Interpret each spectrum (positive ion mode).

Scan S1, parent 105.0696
above 30% of base peak: 105.069 [C8H9+ precursor]. 5-30%: 103.056; 79.053 [C6H7+ (C2H2 lost)].
Interpretation: Ion formula C8H9+; adduct and structure open. (p = 1.00). It comes off at 237 s.
Candidates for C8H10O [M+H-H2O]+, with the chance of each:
1-Phenylethanol, CC(O)c1ccccc1: 0.29
1-ethenylcyclohexa-2,4-dien-1-ol, C=CC1(O)C=CC=CC1: 0.04
something else: 0.67

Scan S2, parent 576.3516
above 30% of base peak: 576.352 [C28H46N7O6+ precursor]; 461.295; 326.213; 251.150; 223.157; 211.143 [C11H19N2O2+]; 183.151; 178.135; 110.070 [C5H8N3+]. 5-30%: 479.294 [C23H39N6O5+ (C5H7NO lost)]; 462.285; 439.293; 327.209; 258.147; 252.142; 248.175 [C14H22N3O+]; 212.148; 116.073.
Interpretation: Likely formula C28H45N7O6 ([M+H]+, ion C28H46N7O6+). Likely class: Polypeptides. (p = 0.92). It comes off at 672 s.
Candidates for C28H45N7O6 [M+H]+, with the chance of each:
CC(C)CC(NC(=O)C1CCCN1C(=O)C(CC(C)C)NC(=O)C(N)Cc1cnc[nH]1)C(=O)N1CCCC1C(=O)O: 0.13
CCC(C)C(NC(=O)C1CCCN1C(=O)C(NC(=O)C(N)Cc1cnc[nH]1)C(C)CC)C(=O)N1CCCC1C(=O)O (in silico): 0.04
CCC(C)C(NC(=O)C(N)Cc1cnc[nH]1)C(=O)N1CCCC1C(=O)NC(CC(C)C)C(=O)N1CCCC1C(=O)O (in silico): 0.03
something else: 0.80

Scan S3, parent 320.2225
above 30% of base peak: 166.086 [C9H12NO2+ (piece *NC(Cc1ccccc1)C(=O)O)]; 120.080 [C8H10N+ phenylalanine immonium]. 5-30%: 167.091; 155.143 [C10H19O+ (piece *C(=O)CCCCCCCCC)]; 121.086; 103.053 [C8H7+]; 95.085 [C7H11+]; 85.101 [C6H13+]; 81.071 [C6H9+]. below 5%: 317.084; 274.217 [C18H28NO+ (CH2O2 lost)]; 265.061; 149.058 [C9H9O2+ (piece *C(Cc1ccccc1)C(=O)O)]; 107.050; 104.061.
Interpretation: Putatively Phe-C10:0 (C19H29NO3, [M+H]+): C(CCCCCCCC)C(=O)NC(Cc1ccccc1)C(=O)O. It comes off at 276 s.

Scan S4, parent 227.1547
above 30% of base peak: 227.154 [C15H19N2+ precursor]. 5-30%: 212.129; 211.121 [C14H15N2+ (CH4 lost)]; 121.075 [C7H9N2+]. below 5%: 210.129 [C15H16N+ (NH3 lost)]; 198.111; 197.111; 196.097; 195.104; 185.128; 181.095; 170.097 [C12H12N+ (C3H7N lost)]; 157.105; 141.064; 128.060; 122.082; 94.065 [C6H8N+]; 80.048 [C5H6N+].
Interpretation: Likely formula C15H18N2 ([M+H]+, ion C15H19N2+). (p = 0.81). It comes off at 235 s.
Candidates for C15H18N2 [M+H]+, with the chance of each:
Pirlindole, Cc1ccc2c(c1)c1c3n2CCNC3CCC1: 0.10
Cc1ccc2nc3c(c(N)c2c1)CCCCC3: 0.06
5,7-dimethyl-1,2,3,4-tetrahydroacridin-9-amine, Cc1cc(C)c2nc3c(c(N)c2c1)CCCC3: 0.04
something else: 0.80

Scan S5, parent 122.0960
above 30% of base peak: 105.070 [C8H9+ (NH3 lost)]. 5-30%: 122.095 [C8H12N+ precursor]; 106.073; 103.056. below 5%: 111.016; 109.936; 80.981; 79.048.
Interpretation: Ion formula C8H12N+; adduct and structure open. Likely class: Benzene and substituted derivatives. (p = 1.00). It comes off at 265 s.

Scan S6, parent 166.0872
above 30% of base peak: 120.082 [C8H10N+ (CH2O2 lost)]. 5-30%: 166.088; 147.031; 139.129; 138.094; 125.976; 121.082; 120.060; 97.989; 94.029 [C5H4NO+ (C4H8O lost)]; 87.091; 84.961; 83.059. below 5%: 124.071; 119.107; 103.053 [C8H7+ (CH5NO2 lost)]; 102.974; 102.944.
Interpretation: Ion formula C9H12NO2+; adduct and structure open. May be an in-source fragment. (p = 0.94). It comes off at 280 s.

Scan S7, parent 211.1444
above 30% of base peak: 211.144 [C11H19N2O2+ precursor]. 5-30%: 98.059 [C5H8NO+]; 86.096 [C5H12N+]. below 5%: 209.223; 187.077; 183.148 [C10H19N2O+ (CO lost)]; 166.127; 155.080 [C7H11N2O2+ (C4H8 lost)]; 154.072; 141.113; 140.138; 138.127 [C9H16N+ (C2H3NO2 lost)]; 138.035; 127.072; 125.071 [C6H9N2O+ (C5H10O lost)]; 114.090 [C6H12NO+ (C5H7NO lost)]; 102.970; 99.049.
Interpretation: Ion formula C11H19N2O2+; adduct and structure open. Likely class: Carboxylic acids and derivatives. (p = 0.94). It comes off at 277 s.

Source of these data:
Study organism: Escherichia coli
Mass spectrometer: maXis 4G
Preparation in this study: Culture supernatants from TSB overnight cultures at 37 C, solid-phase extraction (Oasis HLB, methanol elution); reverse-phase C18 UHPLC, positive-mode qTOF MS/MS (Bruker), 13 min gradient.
Extract: solid-phase extraction, methanol eluate
Medium: tryptic soy broth
Material: culture supernatant
Study: AMG Bloom Attack
MassIVE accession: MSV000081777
